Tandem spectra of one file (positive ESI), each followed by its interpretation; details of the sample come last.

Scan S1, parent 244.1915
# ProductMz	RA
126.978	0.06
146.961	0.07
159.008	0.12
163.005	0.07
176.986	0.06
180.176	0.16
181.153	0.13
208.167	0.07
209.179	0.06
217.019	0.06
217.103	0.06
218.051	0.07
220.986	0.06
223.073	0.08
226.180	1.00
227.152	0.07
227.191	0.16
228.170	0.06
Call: C13H26NO3+; most likely C13H25NO3 as [M+H]+. No structure assigned. tR 256 s.
Candidates for C13H25NO3 [M+H]+, with the chance of each: N-Undecanoylglycine, CCCCCCCCCCC(=O)NCC(=O)O (36%); none of these (64%)
Fragment ions: m/z 226.180 C13H24NO2+ (loss of H2O)

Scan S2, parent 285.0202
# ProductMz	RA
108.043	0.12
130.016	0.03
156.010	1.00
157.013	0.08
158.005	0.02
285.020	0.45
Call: Sulfachloropyridazine, Nc1ccc(S(=O)(=O)Nc2ccc(Cl)nn2)cc1; C10H9ClN4O2S, [M+H]+. No standard was run. Class: Benzene and substituted derivatives. tR 136 s.
Candidates for C10H9ClN4O2S [M+H]+, with the chance of each: Sulfachloropyridazine, Nc1ccc(S(=O)(=O)Nc2ccc(Cl)nn2)cc1 (91%); Sulfaclozine, Nc1ccc(S(=O)(=O)Nc2cncc(Cl)n2)cc1 (4%); none of these (5%)
Fragment ions: m/z 108.043 C6H6NO+ (loss of C4H4ClN3OS); m/z 156.010 C6H6NO2S+ (piece *S(=O)(=O)c1ccc(N)cc1); m/z 285.020 C10H10ClN4O2S+ precursor

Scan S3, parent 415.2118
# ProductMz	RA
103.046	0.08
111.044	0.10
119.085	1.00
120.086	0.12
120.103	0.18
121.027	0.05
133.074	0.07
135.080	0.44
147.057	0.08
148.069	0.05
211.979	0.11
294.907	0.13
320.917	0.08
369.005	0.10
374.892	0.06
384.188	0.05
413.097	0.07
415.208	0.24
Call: The ion is C24H31O6+. tR 367 s.
Fragment ions: m/z 111.044 C6H7O2+; m/z 119.085 C9H11+; m/z 121.027 C7H5O2+; m/z 135.080 C9H11O+; m/z 415.208 C24H31O6+ precursor

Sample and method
Mass spectrometer: maXis 4G
Run type: blank
Project: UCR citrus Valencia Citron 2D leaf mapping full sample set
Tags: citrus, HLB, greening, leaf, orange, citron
